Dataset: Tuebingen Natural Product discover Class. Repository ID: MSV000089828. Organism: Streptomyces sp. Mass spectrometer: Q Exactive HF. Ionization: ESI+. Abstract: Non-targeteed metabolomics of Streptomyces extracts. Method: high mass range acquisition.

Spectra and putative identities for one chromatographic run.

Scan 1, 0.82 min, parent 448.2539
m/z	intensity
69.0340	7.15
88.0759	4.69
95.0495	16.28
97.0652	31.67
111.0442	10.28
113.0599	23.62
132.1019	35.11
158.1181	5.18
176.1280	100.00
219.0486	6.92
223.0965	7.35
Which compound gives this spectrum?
Composition C21H38NO9+; not identified further.
Peak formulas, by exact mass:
- 69.0340 C4H5O+
- 88.0759 C4H10NO+
- 95.0495 C6H7O+
- 97.0652 C6H9O+
- 111.0442 C6H7O2+
- 113.0599 C6H9O2+
- 132.1019 C6H14NO2+
- 158.1181 C8H16NO2+
- 176.1280 C8H18NO3+
- 223.0965 C12H15O4+

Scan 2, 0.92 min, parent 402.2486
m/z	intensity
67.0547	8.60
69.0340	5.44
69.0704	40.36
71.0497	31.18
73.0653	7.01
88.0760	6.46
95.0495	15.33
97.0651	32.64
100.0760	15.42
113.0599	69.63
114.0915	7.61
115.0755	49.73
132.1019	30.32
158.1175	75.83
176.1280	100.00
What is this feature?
Composition C20H36NO7+; not identified further.
Peak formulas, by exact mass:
- 67.0547 C5H7+
- 69.0340 C4H5O+
- 69.0704 C5H9+
- 71.0497 C4H7O+
- 73.0653 C4H9O+
- 88.0760 C4H10NO+
- 95.0495 C6H7O+
- 97.0651 C6H9O+
- 100.0760 C5H10NO+
- 113.0599 C6H9O2+
- 114.0915 C6H12NO+
- 115.0755 C6H11O2+
- 132.1019 C6H14NO2+
- 158.1175 C8H16NO2+
- 176.1280 C8H18NO3+

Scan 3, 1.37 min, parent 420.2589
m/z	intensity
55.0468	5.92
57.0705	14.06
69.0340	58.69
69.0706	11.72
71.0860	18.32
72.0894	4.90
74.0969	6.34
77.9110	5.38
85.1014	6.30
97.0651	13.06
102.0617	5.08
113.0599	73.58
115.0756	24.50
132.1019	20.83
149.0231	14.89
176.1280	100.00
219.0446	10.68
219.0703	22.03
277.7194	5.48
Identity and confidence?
Composition C20H38NO8+; not identified further.
Peak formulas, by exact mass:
- 57.0705 C4H9+
- 69.0340 C4H5O+
- 69.0706 C5H9+
- 71.0860 C5H11+
- 74.0969 C4H12N+
- 85.1014 C6H13+
- 97.0651 C6H9O+
- 113.0599 C6H9O2+
- 115.0756 C6H11O2+
- 132.1019 C6H14NO2+
- 149.0231 C8H5O3+
- 176.1280 C8H18NO3+

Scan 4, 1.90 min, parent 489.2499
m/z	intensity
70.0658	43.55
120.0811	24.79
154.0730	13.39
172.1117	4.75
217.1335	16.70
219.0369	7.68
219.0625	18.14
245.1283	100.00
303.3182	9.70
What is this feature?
Composition C28H33N4O4+; not identified further. Likely class: Carboxylic acids and derivatives.
Peak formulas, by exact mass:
- 70.0658 C4H8N+
- 120.0811 C8H10N+
- 154.0730 C7H10N2O2+•
- 172.1117 C12H14N+
- 217.1335 C13H17N2O+
- 245.1283 C14H17N2O2+

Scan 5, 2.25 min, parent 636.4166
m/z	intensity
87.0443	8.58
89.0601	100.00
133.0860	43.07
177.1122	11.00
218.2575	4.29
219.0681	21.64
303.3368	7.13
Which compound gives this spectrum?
Composition C28H62NO14+; not identified further. Likely class: Organooxygen compounds.
Peak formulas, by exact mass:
- 87.0443 C4H7O2+
- 89.0601 C4H9O2+
- 133.0860 C6H13O3+
- 177.1122 C8H17O4+
- 219.0681 C15H9NO+•

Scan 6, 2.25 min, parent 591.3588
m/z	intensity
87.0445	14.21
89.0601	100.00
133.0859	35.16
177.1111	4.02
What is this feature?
C26H54O14, seen as [M+H]+; assigned to HO-PEG13-OH, OCCOCCOCCOCCOCCOCCOCCOCCOCCOCCOCCOCCOCCO. Likely class: Organooxygen compounds.
Peak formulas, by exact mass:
- 87.0445 C4H7O2+
- 89.0601 C4H9O2+
- 133.0859 C6H13O3+
Chance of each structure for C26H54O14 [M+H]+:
- HO-PEG13-OH, OCCOCCOCCOCCOCCOCCOCCOCCOCCOCCOCCOCCOCCO 0.96
- other 0.04

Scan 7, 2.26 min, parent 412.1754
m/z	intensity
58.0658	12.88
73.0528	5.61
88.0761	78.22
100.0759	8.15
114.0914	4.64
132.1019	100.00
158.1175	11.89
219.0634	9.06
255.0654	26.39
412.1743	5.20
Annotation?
C23H26NO6+; most likely C23H25NO6 as [M+H]+. No structure assigned.
Peak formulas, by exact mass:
- 58.0658 C3H8N+
- 88.0761 C4H10NO+
- 100.0759 C5H10NO+
- 114.0914 C6H12NO+
- 132.1019 C6H14NO2+
- 158.1175 C8H16NO2+
- 255.0654 C15H11O4+
- 412.1743 C23H26NO6+ (precursor)

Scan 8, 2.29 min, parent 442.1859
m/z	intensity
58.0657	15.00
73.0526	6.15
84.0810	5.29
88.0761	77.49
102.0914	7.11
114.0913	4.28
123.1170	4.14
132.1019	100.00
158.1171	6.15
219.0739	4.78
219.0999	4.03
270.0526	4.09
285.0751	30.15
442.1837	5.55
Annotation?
C24H28NO7+; most likely C24H27NO7 as [M+H]+. No structure assigned.
Peak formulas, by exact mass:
- 58.0657 C3H8N+
- 84.0810 C5H10N+
- 88.0761 C4H10NO+
- 102.0914 C5H12NO+
- 114.0913 C6H12NO+
- 123.1170 C9H15+
- 132.1019 C6H14NO2+
- 158.1171 C8H16NO2+
- 442.1837 C24H28NO7+ (precursor)

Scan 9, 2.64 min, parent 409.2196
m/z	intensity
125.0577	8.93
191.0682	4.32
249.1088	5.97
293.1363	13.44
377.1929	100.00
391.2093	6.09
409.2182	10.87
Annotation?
C20H34NaO7+; most likely C20H34O7 as [M+Na]+. No structure assigned.
Peak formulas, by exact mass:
- 125.0577 C5H10NaO2+
- 191.0682 C9H12NaO3+
- 293.1363 C14H22NaO5+
- 377.1929 C19H30NaO6+ (loss of CH4O)
- 391.2093 C20H32NaO6+ (loss of H2O)
- 409.2182 C20H34NaO7+ (precursor)

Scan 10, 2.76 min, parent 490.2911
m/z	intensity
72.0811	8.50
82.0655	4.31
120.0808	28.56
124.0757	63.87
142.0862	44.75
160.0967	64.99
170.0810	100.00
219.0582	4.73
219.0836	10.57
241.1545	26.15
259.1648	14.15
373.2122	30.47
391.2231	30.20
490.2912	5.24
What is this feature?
C26H40N3O6+; most likely C26H39N3O6 as [M+H]+. No structure assigned. Likely class: Peptidomimetics.
Peak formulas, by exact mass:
- 72.0811 C4H10N+
- 82.0655 C5H8N+
- 120.0808 C8H10N+
- 124.0757 C7H10NO+
- 142.0862 C7H12NO2+
- 160.0967 C7H14NO3+
- 170.0810 C8H12NO3+
- 241.1545 C12H21N2O3+
- 259.1648 C12H23N2O4+
- 373.2122 C21H29N2O4+
- 391.2231 C21H31N2O5+ (loss of C5H9NO)
- 490.2912 C26H40N3O6+ (precursor)
Chance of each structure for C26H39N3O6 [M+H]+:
- CC(C)CC(=O)NC(Cc1ccccc1)C(=O)OC(CC(=O)O)C1CCCN1C(=O)C(N)C(C)C 0.31
- CCC(C)C(=O)NC(Cc1ccccc1)C(=O)OC(CC(=O)O)C1CCCN1C(=O)C(N)C(C)C (in silico) 0.09
- other 0.60

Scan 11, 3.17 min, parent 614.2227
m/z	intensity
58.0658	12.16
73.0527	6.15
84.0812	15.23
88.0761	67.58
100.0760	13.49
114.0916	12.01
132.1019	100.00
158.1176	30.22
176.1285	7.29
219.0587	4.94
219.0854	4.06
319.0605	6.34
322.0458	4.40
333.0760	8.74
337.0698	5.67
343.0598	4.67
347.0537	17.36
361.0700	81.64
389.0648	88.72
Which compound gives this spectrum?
C31H36NO12+; most likely C31H35NO12 as [M+H]+. No structure assigned. Likely class: Anthracyclines.
Peak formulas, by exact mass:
- 58.0658 C3H8N+
- 84.0812 C5H10N+
- 88.0761 C4H10NO+
- 100.0760 C5H10NO+
- 114.0916 C6H12NO+
- 132.1019 C6H14NO2+
- 158.1176 C8H16NO2+
- 176.1285 C8H18NO3+
- 319.0605 C19H11O5+
- 333.0760 C20H13O5+
Chance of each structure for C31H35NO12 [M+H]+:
- COC(=O)C1c2cc3c(c(O)c2C(OC2CC(N(C)C)C(O)C(C)O2)CC1(O)CC(C)=O)C(=O)c1c(O)ccc(O)c1C3=O 0.16
- COC(=O)C1c2c(O)c3c(c(O)c2C(OC2CC(N(C)C)C(O)C(C)O2)CC1(O)CC(C)=O)C(=O)c1c(O)cccc1C3=O (in silico) 0.05
- other 0.79

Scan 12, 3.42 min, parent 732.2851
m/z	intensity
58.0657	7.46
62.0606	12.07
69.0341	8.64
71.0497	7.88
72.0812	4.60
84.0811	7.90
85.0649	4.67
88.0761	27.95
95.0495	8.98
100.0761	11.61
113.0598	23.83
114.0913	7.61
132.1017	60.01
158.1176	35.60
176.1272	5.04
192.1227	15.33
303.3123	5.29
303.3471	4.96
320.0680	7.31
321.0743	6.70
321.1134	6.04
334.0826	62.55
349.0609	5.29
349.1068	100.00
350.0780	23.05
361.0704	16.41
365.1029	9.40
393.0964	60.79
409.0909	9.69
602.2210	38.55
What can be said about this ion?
C36H46NO15+; most likely C36H45NO15 as [M+H]+. No structure assigned. Likely class: Anthracyclines.
Peak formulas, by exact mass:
- 58.0657 C3H8N+
- 62.0606 C2H8NO+
- 69.0341 C4H5O+
- 71.0497 C4H7O+
- 72.0812 C4H10N+
- 84.0811 C5H10N+
- 85.0649 C5H9O+
- 88.0761 C4H10NO+
- 95.0495 C6H7O+
- 100.0761 C5H10NO+
- 113.0598 C6H9O2+
- 114.0913 C6H12NO+
- 132.1017 C6H14NO2+
- 158.1176 C8H16NO2+
- 192.1227 C8H18NO4+
- 321.1134 C20H17O4+
- 349.0609 C9H17O14+
- 349.1068 C21H17O5+
- 350.0780 C20H14O6+•
- 361.0704 C21H13O6+
- 365.1029 C21H17O6+
- 393.0964 C22H17O7+
- 602.2210 C27H38O15+•

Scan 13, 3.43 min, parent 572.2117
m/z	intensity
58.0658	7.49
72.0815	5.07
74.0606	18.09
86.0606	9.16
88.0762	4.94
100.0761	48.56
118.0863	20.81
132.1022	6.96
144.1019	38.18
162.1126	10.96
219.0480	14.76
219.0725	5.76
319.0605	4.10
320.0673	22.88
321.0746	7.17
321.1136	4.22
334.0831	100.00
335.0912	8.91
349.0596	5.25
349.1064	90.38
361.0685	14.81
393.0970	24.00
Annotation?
C29H34NO11+; most likely C29H33NO11 as [M+H]+. No structure assigned. Likely class: Anthracyclines.
Peak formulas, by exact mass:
- 58.0658 C3H8N+
- 72.0815 C4H10N+
- 74.0606 C3H8NO+
- 86.0606 C4H8NO+
- 88.0762 C4H10NO+
- 100.0761 C5H10NO+
- 118.0863 C5H12NO2+
- 132.1022 C6H14NO2+
- 144.1019 C7H14NO2+
- 162.1126 C7H16NO3+
- 319.0605 C19H11O5+
- 321.1136 C20H17O4+
- 334.0831 C20H14O5+•
- 335.0912 C20H15O5+
- 393.0970 C22H17O7+

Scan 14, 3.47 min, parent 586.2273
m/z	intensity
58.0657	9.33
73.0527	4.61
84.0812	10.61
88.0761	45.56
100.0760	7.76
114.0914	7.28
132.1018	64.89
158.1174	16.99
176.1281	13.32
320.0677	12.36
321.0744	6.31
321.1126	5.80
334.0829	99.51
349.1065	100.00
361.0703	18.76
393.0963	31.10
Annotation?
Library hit: Pyrromycin; C30H35NO11; [M+H]+; CCC1(O)CC(OC2CC(N(C)C)C(O)C(C)O2)c2c(cc3c(c2O)C(=O)c2c(O)ccc(O)c2C3=O)C1C(=O)OC. Belongs to Phenylpropanoids and polyketides > Anthracyclines.
Peak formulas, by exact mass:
- 58.0657 C3H8N+
- 84.0812 C5H10N+
- 88.0761 C4H10NO+
- 100.0760 C5H10NO+
- 114.0914 C6H12NO+
- 132.1018 C6H14NO2+
- 158.1174 C8H16NO2+
- 176.1281 C8H18NO3+
- 320.0677 C19H12O5+•
- 321.1126 C20H17O4+
- 349.1065 C21H17O5+
- 393.0963 C22H17O7+

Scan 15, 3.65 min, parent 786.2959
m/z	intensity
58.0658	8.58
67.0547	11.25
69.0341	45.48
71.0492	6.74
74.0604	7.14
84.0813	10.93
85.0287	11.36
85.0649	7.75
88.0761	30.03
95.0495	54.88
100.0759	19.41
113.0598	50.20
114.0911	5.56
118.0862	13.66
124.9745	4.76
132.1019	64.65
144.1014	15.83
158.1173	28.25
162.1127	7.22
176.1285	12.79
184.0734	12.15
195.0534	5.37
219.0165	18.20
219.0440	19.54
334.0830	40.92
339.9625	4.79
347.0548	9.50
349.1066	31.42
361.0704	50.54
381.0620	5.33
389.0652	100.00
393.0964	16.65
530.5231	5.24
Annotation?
C39H48NO16+; most likely C39H47NO16 as [M+H]+. No structure assigned. Likely class: Anthracyclines.
Peak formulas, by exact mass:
- 58.0658 C3H8N+
- 67.0547 C5H7+
- 69.0341 C4H5O+
- 71.0492 C4H7O+
- 74.0604 C3H8NO+
- 84.0813 C5H10N+
- 85.0287 C4H5O2+
- 85.0649 C5H9O+
- 88.0761 C4H10NO+
- 95.0495 C6H7O+
- 100.0759 C5H10NO+
- 113.0598 C6H9O2+
- 114.0911 C6H12NO+
- 118.0862 C5H12NO2+
- 132.1019 C6H14NO2+
- 144.1014 C7H14NO2+
- 158.1173 C8H16NO2+
- 162.1127 C7H16NO3+
- 176.1285 C8H18NO3+
- 184.0734 C9H12O4+•
- 347.0548 C20H11O6+
- 349.1066 C21H17O5+
- 361.0704 C21H13O6+
- 381.0620 C20H13O8+
- 389.0652 C22H13O7+
- 393.0964 C22H17O7+

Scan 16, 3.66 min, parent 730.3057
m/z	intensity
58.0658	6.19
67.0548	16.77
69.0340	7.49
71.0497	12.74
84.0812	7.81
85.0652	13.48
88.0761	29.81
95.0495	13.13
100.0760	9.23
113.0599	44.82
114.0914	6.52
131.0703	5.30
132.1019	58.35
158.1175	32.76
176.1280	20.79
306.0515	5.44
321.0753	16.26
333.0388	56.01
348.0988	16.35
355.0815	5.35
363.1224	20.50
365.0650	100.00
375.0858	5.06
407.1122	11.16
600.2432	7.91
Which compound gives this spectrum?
C37H48NO14+; most likely C37H47NO14 as [M+H]+. No structure assigned. Likely class: Anthracyclines.
Peak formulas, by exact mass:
- 58.0658 C3H8N+
- 67.0548 C5H7+
- 69.0340 C4H5O+
- 71.0497 C4H7O+
- 84.0812 C5H10N+
- 85.0652 C5H9O+
- 88.0761 C4H10NO+
- 95.0495 C6H7O+
- 100.0760 C5H10NO+
- 113.0599 C6H9O2+
- 114.0914 C6H12NO+
- 131.0703 C6H11O3+
- 132.1019 C6H14NO2+
- 158.1175 C8H16NO2+
- 176.1280 C8H18NO3+
- 321.0753 C19H13O5+
- 348.0988 C21H16O5+•
- 355.0815 C19H15O7+
- 363.1224 C22H19O5+
- 365.0650 C20H13O7+
- 375.0858 C22H15O6+
- 407.1122 C23H19O7+
- 600.2432 C31H38NO11+

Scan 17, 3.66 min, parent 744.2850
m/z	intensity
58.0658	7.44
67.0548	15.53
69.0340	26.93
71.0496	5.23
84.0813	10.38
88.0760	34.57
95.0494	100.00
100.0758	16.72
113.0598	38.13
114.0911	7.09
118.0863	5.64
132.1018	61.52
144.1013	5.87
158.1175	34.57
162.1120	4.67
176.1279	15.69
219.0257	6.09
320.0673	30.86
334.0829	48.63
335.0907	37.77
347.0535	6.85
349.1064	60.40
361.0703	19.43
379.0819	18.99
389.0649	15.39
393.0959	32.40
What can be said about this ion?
C37H46NO15+; most likely C37H45NO15 as [M+H]+. No structure assigned. Likely class: Anthracyclines.
Peak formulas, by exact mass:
- 58.0658 C3H8N+
- 67.0548 C5H7+
- 69.0340 C4H5O+
- 71.0496 C4H7O+
- 84.0813 C5H10N+
- 88.0760 C4H10NO+
- 95.0494 C6H7O+
- 100.0758 C5H10NO+
- 113.0598 C6H9O2+
- 114.0911 C6H12NO+
- 118.0863 C5H12NO2+
- 132.1018 C6H14NO2+
- 144.1013 C7H14NO2+
- 158.1175 C8H16NO2+
- 162.1120 C7H16NO3+
- 176.1279 C8H18NO3+
- 361.0703 C21H13O6+
- 379.0819 C21H15O7+

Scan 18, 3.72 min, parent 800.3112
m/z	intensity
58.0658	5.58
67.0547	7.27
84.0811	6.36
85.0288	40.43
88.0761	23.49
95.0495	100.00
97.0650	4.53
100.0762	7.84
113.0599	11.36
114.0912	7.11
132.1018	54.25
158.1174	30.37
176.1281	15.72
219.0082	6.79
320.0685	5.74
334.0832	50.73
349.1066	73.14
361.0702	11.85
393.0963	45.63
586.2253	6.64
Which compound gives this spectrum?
C40H50NO16+; most likely C40H49NO16 as [M+H]+. No structure assigned. Likely class: Anthracyclines.
Peak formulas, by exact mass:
- 58.0658 C3H8N+
- 67.0547 C5H7+
- 84.0811 C5H10N+
- 85.0288 C4H5O2+
- 88.0761 C4H10NO+
- 95.0495 C6H7O+
- 97.0650 C6H9O+
- 100.0762 C5H10NO+
- 113.0599 C6H9O2+
- 114.0912 C6H12NO+
- 132.1018 C6H14NO2+
- 158.1174 C8H16NO2+
- 176.1281 C8H18NO3+
- 334.0832 C20H14O5+•
- 349.1066 C21H17O5+
- 361.0702 C21H13O6+
- 393.0963 C22H17O7+
